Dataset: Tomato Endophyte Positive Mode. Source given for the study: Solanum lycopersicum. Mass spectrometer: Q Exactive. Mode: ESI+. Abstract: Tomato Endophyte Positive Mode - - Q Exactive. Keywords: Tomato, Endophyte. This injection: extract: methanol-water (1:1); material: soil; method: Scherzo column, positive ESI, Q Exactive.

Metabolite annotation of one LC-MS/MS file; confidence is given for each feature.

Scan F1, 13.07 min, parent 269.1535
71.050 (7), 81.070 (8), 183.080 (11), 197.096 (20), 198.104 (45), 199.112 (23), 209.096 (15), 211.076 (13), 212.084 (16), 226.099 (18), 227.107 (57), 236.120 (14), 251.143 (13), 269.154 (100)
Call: Ion formula C18H21O2+; adduct and structure open.
Peak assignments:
71.050 = C4H7O+
81.070 = C6H9+
183.080 = C13H11O+ (loss of C5H10O)
197.096 = C14H13O+ (loss of C4H8O)
198.104 = C14H14O+•
199.112 = C14H15O+ (loss of C4H6O)
209.096 = C15H13O+ (loss of C3H8O)
211.076 = C14H11O2+ (loss of C4H10)
212.084 = C14H12O2+•
226.099 = C15H14O2+•
227.107 = C15H15O2+ (loss of C3H6)
236.120 = C17H16O+•
251.143 = C18H19O+ (loss of H2O)
269.154 = precursor

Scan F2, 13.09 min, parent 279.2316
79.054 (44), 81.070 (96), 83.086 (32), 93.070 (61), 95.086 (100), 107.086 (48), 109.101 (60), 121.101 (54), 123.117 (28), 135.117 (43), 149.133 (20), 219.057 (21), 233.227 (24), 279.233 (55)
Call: Ion formula C18H31O2+; adduct and structure open. Likely class: Fatty Acyls.
Peak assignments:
79.054 = C6H7+
81.070 = C6H9+
83.086 = C6H11+
93.070 = C7H9+
95.086 = C7H11+
107.086 = C8H11+
109.101 = C8H13+
121.101 = C9H13+
123.117 = C9H15+
135.117 = C10H15+
149.133 = C11H17+
233.227 = C17H29+ (loss of CH2O2)
279.233 = precursor

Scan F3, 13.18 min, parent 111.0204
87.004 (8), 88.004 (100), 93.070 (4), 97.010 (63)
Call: Unassigned.

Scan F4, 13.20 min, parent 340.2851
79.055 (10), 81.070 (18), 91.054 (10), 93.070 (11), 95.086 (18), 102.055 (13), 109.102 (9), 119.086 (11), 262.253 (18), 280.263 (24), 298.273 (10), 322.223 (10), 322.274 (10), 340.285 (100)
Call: Ion formula C20H38NO3+; adduct and structure open.
Peak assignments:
79.055 = C6H7+
81.070 = C6H9+
91.054 = C7H7+
93.070 = C7H9+
95.086 = C7H11+
102.055 = C4H8NO2+
109.102 = C8H13+
119.086 = C9H11+
262.253 = C18H32N+ (loss of C2H6O3)
280.263 = C18H34NO+ (loss of C2H4O2)
298.273 = C18H36NO2+ (loss of C2H2O)
322.274 = C20H36NO2+ (loss of H2O)
340.285 = precursor

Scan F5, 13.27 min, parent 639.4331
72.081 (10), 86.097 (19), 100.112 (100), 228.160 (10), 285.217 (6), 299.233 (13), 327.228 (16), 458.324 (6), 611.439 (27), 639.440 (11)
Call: Likely formula C33H58N4O8 ([M+H]+, ion C33H59N4O8+). Likely class: Peptidomimetics.
Chance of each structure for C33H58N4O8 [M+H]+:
Sporidesmolide-I, CC(C)CC1N=C(O)C(C(C)C)N=C(O)C(C(C)C)OC(=O)C(CC(C)C)N(C)C(=O)C(C(C)C)N=C(O)C(C(C)C)OC1=O (0.30)
CC(C)CC1NC(=O)C(C(C)C)NC(=O)CC(C)COC(=O)C(CC(C)C)N(C)C(=O)C(C(C)C)NC(=O)C(C(C)C)OC1=O (0.15)
other (0.55)
Peak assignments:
72.081 = C4H10N+
86.097 = C5H12N+
100.112 = C6H14N+
228.160 = C12H22NO3+
285.217 = C15H29N2O3+
299.233 = C16H31N2O3+
327.228 = C17H31N2O4+
458.324 = C23H44N3O6+
611.439 = C32H59N4O7+ (loss of CO)
639.440 = precursor

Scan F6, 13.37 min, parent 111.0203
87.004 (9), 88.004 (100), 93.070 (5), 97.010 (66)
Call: Unknown.

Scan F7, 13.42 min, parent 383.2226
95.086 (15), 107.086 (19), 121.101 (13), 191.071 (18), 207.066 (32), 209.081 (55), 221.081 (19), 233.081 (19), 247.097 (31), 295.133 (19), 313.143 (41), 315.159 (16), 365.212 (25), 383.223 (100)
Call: Formula only (level 4): ion C24H31O4+; adduct uncertain.
Peak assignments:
95.086 = C7H11+
107.086 = C8H11+
121.101 = C9H13+
191.071 = C11H11O3+
207.066 = C11H11O4+
209.081 = C11H13O4+
221.081 = C12H13O4+
233.081 = C13H13O4+
247.097 = C14H15O4+
295.133 = C19H19O3+ (loss of C5H12O)
313.143 = C19H21O4+ (loss of C5H10)
315.159 = C19H23O4+ (loss of C5H8)
365.212 = C24H29O3+ (loss of H2O)
383.223 = precursor

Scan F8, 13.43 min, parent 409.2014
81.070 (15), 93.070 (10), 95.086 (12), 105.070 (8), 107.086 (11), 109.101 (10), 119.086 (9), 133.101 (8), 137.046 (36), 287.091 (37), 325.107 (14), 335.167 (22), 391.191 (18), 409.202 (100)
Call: Ion formula C25H29O5+; adduct and structure open.
Peak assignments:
81.070 = C6H9+
93.070 = C7H9+
95.086 = C7H11+
105.070 = C8H9+
107.086 = C8H11+
109.101 = C8H13+
119.086 = C9H11+
133.101 = C10H13+
287.091 = C16H15O5+
325.107 = C19H17O5+ (loss of C6H12)
391.191 = C25H27O4+ (loss of H2O)
409.202 = precursor

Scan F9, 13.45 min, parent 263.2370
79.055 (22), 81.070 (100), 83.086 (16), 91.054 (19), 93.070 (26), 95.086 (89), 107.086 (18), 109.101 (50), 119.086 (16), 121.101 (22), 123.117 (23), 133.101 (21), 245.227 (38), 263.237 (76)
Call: Ion formula C18H31O+; adduct and structure open.
Peak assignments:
79.055 = C6H7+
81.070 = C6H9+
83.086 = C6H11+
91.054 = C7H7+
93.070 = C7H9+
95.086 = C7H11+
107.086 = C8H11+
109.101 = C8H13+
119.086 = C9H11+
121.101 = C9H13+
123.117 = C9H15+
133.101 = C10H13+
245.227 = C18H29+ (loss of H2O)
263.237 = precursor

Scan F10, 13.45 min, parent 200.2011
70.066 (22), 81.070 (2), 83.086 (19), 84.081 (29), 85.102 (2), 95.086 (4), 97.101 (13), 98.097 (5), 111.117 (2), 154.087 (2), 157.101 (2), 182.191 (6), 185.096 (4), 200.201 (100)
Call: Likely formula C12H25NO ([M+H]+, ion C12H26NO+).
Peak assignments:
70.066 = C4H8N+
81.070 = C6H9+
83.086 = C6H11+
84.081 = C5H10N+
85.102 = C6H13+
95.086 = C7H11+
97.101 = C7H13+
98.097 = C6H12N+
111.117 = C8H15+ (loss of C4H11NO)
182.191 = C12H24N+ (loss of H2O)
200.201 = precursor

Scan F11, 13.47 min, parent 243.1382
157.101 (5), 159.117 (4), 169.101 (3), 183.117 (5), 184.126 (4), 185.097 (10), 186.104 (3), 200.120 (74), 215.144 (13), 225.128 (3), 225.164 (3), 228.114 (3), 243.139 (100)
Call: Ion formula C16H19O2+; adduct and structure open.
Peak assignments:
157.101 = C12H13+ (loss of C4H6O2)
159.117 = C12H15+ (loss of C4H4O2)
169.101 = C13H13+ (loss of C3H6O2)
183.117 = C14H15+ (loss of C2H4O2)
185.097 = C13H13O+ (loss of C3H6O)
200.120 = C14H16O+•
215.144 = C15H19O+ (loss of CO)
225.128 = C16H17O+ (loss of H2O)
243.139 = precursor

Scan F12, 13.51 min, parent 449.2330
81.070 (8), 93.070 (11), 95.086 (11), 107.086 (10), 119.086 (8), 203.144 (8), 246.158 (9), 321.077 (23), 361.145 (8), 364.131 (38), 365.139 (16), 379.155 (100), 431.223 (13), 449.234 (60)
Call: The ion is best explained as C28H33O5+.
Peak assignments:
81.070 = C6H9+
93.070 = C7H9+
95.086 = C7H11+
107.086 = C8H11+
119.086 = C9H11+
203.144 = C14H19O+
321.077 = C19H13O5+
361.145 = C23H21O4+ (loss of C5H12O)
364.131 = C22H20O5+•
365.139 = C22H21O5+ (loss of C6H12)
379.155 = C23H23O5+ (loss of C5H10)
431.223 = C28H31O4+ (loss of H2O)
449.234 = precursor

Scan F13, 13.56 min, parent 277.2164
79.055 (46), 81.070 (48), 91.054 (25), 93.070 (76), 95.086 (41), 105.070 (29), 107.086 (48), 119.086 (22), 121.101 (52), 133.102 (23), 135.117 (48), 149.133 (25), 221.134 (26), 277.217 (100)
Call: Ion formula C18H29O2+; adduct and structure open.
Peak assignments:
79.055 = C6H7+
81.070 = C6H9+
91.054 = C7H7+
93.070 = C7H9+
95.086 = C7H11+
105.070 = C8H9+
107.086 = C8H11+
119.086 = C9H11+
121.101 = C9H13+
133.102 = C10H13+
135.117 = C10H15+
149.133 = C11H17+
277.217 = precursor

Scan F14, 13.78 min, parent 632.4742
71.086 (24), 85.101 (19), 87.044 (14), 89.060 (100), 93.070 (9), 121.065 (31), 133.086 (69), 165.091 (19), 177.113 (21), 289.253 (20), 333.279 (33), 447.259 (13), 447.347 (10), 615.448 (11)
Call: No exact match. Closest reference: Nonoxynol-9, CCCCCCCCCc1ccc(OCCOCCOCCOCCOCCOCCOCCOCCOCCO)cc1 ([M+NH4]+ 634.4525), shifted by -1.9793 (+CH2 -O). Ion C34H66NO9+, neutral C34H62O9. The formula is firmer than the structure.
Peak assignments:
71.086 = C5H11+
85.101 = C6H13+
87.044 = C4H7O2+
93.070 = C7H9+
121.065 = C8H9O+
165.091 = C10H13O2+
289.253 = C20H33O+
333.279 = C22H37O2+
615.448 = C34H63O9+ (loss of NH3)

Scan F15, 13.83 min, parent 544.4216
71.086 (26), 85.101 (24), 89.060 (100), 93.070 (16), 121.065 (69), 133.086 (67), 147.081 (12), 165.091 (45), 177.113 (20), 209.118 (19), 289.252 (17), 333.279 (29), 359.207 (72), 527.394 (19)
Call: Likely formula C30H54O7 ([M+NH4]+, ion C30H58NO7+). Likely class: Benzene and substituted derivatives.
Peak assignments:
71.086 = C5H11+
85.101 = C6H13+
93.070 = C7H9+
121.065 = C8H9O+
147.081 = C10H11O+
165.091 = C10H13O2+
209.118 = C12H17O3+
289.252 = C20H33O+
359.207 = C18H31O7+
527.394 = C30H55O7+ (loss of NH3)

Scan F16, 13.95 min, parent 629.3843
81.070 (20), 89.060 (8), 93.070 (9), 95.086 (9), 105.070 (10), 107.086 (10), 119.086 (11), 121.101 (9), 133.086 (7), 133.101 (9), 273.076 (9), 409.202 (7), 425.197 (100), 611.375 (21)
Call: Ion C40H53O6+; neutral C40H52O6, RDBE 15; structure open.
Peak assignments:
81.070 = C6H9+
93.070 = C7H9+
95.086 = C7H11+
105.070 = C8H9+
107.086 = C8H11+
119.086 = C9H11+
121.101 = C9H13+
133.101 = C10H13+
273.076 = C15H13O5+
409.202 = C25H29O5+
425.197 = C25H29O6+
611.375 = C40H51O5+ (loss of H2O)

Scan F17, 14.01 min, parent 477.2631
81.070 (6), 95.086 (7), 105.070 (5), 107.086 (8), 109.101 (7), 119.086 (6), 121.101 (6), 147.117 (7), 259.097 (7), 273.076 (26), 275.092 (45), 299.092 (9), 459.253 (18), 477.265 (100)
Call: Level 4: C30H37O5+.
Peak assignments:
81.070 = C6H9+
95.086 = C7H11+
105.070 = C8H9+
107.086 = C8H11+
109.101 = C8H13+
119.086 = C9H11+
121.101 = C9H13+
147.117 = C11H15+
259.097 = C15H15O4+
273.076 = C15H13O5+
275.092 = C15H15O5+
299.092 = C17H15O5+
459.253 = C30H35O4+ (loss of H2O)
477.265 = precursor

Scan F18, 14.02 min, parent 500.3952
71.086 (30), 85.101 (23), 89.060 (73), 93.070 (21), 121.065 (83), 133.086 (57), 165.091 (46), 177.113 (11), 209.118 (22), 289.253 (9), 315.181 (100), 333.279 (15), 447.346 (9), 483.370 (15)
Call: Ion formula C28H54NO6+; adduct and structure open. Likely class: Benzene and substituted derivatives.
Peak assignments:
71.086 = C5H11+
85.101 = C6H13+
93.070 = C7H9+
121.065 = C8H9O+
165.091 = C10H13O2+
209.118 = C12H17O3+
315.181 = C16H27O6+
447.346 = C28H47O4+ (loss of 2 H2O + NH3)
483.370 = C28H51O6+ (loss of NH3)

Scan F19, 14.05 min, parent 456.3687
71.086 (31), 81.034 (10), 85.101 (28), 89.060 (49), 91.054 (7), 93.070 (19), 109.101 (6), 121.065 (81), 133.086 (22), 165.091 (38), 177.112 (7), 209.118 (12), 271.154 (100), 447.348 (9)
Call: Likely formula C26H46O5 ([M+NH4]+, ion C26H50NO5+).
Peak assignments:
71.086 = C5H11+
81.034 = C5H5O+
85.101 = C6H13+
91.054 = C7H7+
93.070 = C7H9+
109.101 = C8H13+
121.065 = C8H9O+
165.091 = C10H13O2+
209.118 = C12H17O3+
271.154 = C14H23O5+

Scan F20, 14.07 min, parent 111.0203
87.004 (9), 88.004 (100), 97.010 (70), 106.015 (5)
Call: No annotation.

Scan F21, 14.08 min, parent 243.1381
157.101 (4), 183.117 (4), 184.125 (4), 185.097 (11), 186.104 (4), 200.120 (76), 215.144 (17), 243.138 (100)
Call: Ion formula C16H19O2+; adduct and structure open.
Peak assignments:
157.101 = C12H13+ (loss of C4H6O2)
183.117 = C14H15+ (loss of C2H4O2)
185.097 = C13H13O+ (loss of C3H6O)
200.120 = C14H16O+•
215.144 = C15H19O+ (loss of CO)
243.138 = precursor

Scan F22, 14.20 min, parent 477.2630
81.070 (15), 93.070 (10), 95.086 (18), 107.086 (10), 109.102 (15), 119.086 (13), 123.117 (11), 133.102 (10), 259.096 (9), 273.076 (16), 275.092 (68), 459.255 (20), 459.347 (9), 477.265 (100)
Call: Formula only (level 4): ion C30H37O5+; adduct uncertain.
Peak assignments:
81.070 = C6H9+
93.070 = C7H9+
95.086 = C7H11+
107.086 = C8H11+
109.102 = C8H13+
119.086 = C9H11+
123.117 = C9H15+
133.102 = C10H13+
259.096 = C15H15O4+
273.076 = C15H13O5+
275.092 = C15H15O5+
459.255 = C30H35O4+ (loss of H2O)
477.265 = precursor

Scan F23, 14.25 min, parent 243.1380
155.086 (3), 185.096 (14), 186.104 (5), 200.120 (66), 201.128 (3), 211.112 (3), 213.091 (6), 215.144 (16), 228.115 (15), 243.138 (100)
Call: Ion formula C16H19O2+; adduct and structure open.
Peak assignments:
155.086 = C12H11+ (loss of C4H8O2)
185.096 = C13H13O+ (loss of C3H6O)
200.120 = C14H16O+•
201.128 = C14H17O+ (loss of C2H2O)
211.112 = C15H15O+ (loss of CH4O)
213.091 = C14H13O2+ (loss of C2H6)
215.144 = C15H19O+ (loss of CO)
228.115 = C15H16O2+•
243.138 = precursor

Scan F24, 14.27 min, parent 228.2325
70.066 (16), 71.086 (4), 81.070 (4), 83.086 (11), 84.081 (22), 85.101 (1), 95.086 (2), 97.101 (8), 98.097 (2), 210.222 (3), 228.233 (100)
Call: Likely formula C14H29NO ([M+H]+, ion C14H30NO+).
Chance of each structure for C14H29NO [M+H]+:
N-tetradecylidenehydroxylamine, CCCCCCCCCCCCCC=NO (0.15)
other (0.85)
Peak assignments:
70.066 = C4H8N+
71.086 = C5H11+
81.070 = C6H9+
83.086 = C6H11+
84.081 = C5H10N+
85.101 = C6H13+
95.086 = C7H11+
97.101 = C7H13+
98.097 = C6H12N+
210.222 = C14H28N+ (loss of H2O)
228.233 = precursor

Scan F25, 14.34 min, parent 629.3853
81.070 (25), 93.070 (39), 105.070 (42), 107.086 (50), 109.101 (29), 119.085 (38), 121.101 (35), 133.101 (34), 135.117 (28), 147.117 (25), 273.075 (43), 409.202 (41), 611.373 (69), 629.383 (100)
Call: Best ion formula, uncertain: C40H53O6+. Another ion of the same compound would help confirm this.
Peak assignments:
81.070 = C6H9+
93.070 = C7H9+
105.070 = C8H9+
107.086 = C8H11+
109.101 = C8H13+
119.085 = C9H11+
121.101 = C9H13+
133.101 = C10H13+
135.117 = C10H15+
147.117 = C11H15+
273.075 = C15H13O5+
409.202 = C25H29O5+
611.373 = C40H51O5+ (loss of H2O)
629.383 = precursor

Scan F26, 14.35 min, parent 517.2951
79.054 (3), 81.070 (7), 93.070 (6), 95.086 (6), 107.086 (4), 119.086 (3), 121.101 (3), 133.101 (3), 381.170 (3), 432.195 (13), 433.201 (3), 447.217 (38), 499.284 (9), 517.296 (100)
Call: Level 4: C33H41O5+.
Peak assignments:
79.054 = C6H7+
81.070 = C6H9+
93.070 = C7H9+
95.086 = C7H11+
107.086 = C8H11+
119.086 = C9H11+
121.101 = C9H13+
133.101 = C10H13+
381.170 = C23H25O5+
432.195 = C27H28O5+•
447.217 = C28H31O5+ (loss of C5H10)
499.284 = C33H39O4+ (loss of H2O)
517.296 = precursor

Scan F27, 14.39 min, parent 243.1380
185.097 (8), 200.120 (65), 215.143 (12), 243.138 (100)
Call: Ion formula C16H19O2+; adduct and structure open.
Peak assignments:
185.097 = C13H13O+ (loss of C3H6O)
200.120 = C14H16O+•
215.143 = C15H19O+ (loss of CO)
243.138 = precursor

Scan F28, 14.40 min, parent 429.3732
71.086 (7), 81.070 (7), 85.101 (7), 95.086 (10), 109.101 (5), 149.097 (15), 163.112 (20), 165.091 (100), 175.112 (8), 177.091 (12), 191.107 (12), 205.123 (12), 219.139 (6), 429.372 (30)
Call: Ion formula C29H49O2+; adduct and structure open. Likely class: Prenol lipids.
Peak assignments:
71.086 = C5H11+
81.070 = C6H9+
85.101 = C6H13+
95.086 = C7H11+
109.101 = C8H13+
149.097 = C10H13O+
163.112 = C11H15O+
165.091 = C10H13O2+
175.112 = C12H15O+
177.091 = C11H13O2+
191.107 = C12H15O2+
205.123 = C13H17O2+
219.139 = C14H19O2+
429.372 = precursor

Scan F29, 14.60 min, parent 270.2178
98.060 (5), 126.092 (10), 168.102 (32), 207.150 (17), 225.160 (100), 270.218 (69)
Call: Likely formula C14H27N3O2 ([M+H]+, ion C14H28N3O2+).
Peak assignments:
98.060 = C5H8NO+
126.092 = C7H12NO+
168.102 = C9H14NO2+
207.150 = C12H19N2O+ (loss of C2H9NO)
225.160 = C12H21N2O2+ (loss of C2H7N)
270.218 = precursor

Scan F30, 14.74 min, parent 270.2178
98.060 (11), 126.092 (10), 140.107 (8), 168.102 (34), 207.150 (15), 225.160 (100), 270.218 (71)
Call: Likely formula C14H27N3O2 ([M+H]+, ion C14H28N3O2+).
Peak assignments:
98.060 = C5H8NO+
126.092 = C7H12NO+
140.107 = C8H14NO+
168.102 = C9H14NO2+
207.150 = C12H19N2O+ (loss of C2H9NO)
225.160 = C12H21N2O2+ (loss of C2H7N)
270.218 = precursor

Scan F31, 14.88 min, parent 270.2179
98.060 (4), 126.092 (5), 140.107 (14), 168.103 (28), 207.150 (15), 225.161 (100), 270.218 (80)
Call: Likely formula C14H27N3O2 ([M+H]+, ion C14H28N3O2+).
Peak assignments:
98.060 = C5H8NO+
126.092 = C7H12NO+
140.107 = C8H14NO+
168.103 = C9H14NO2+
207.150 = C12H19N2O+ (loss of C2H9NO)
225.161 = C12H21N2O2+ (loss of C2H7N)
270.218 = precursor

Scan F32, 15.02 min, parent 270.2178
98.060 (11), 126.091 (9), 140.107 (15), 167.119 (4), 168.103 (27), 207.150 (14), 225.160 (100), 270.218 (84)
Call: Likely formula C14H27N3O2 ([M+H]+, ion C14H28N3O2+).
Peak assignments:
98.060 = C5H8NO+
126.091 = C7H12NO+
140.107 = C8H14NO+
167.119 = C9H15N2O+
168.103 = C9H14NO2+
207.150 = C12H19N2O+ (loss of C2H9NO)
225.160 = C12H21N2O2+ (loss of C2H7N)
270.218 = precursor

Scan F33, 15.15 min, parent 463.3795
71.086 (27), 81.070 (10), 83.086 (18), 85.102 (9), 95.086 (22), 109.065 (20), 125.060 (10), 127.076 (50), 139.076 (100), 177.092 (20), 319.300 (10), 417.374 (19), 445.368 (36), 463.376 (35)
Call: Ion formula C29H51O4+; adduct and structure open.
Peak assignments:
71.086 = C5H11+
81.070 = C6H9+
83.086 = C6H11+
85.102 = C6H13+
95.086 = C7H11+
109.065 = C7H9O+
125.060 = C7H9O2+
127.076 = C7H11O2+
139.076 = C8H11O2+
177.092 = C11H13O2+
319.300 = C22H39O+
417.374 = C28H49O2+ (loss of CH2O2)
445.368 = C29H49O3+ (loss of H2O)
463.376 = precursor
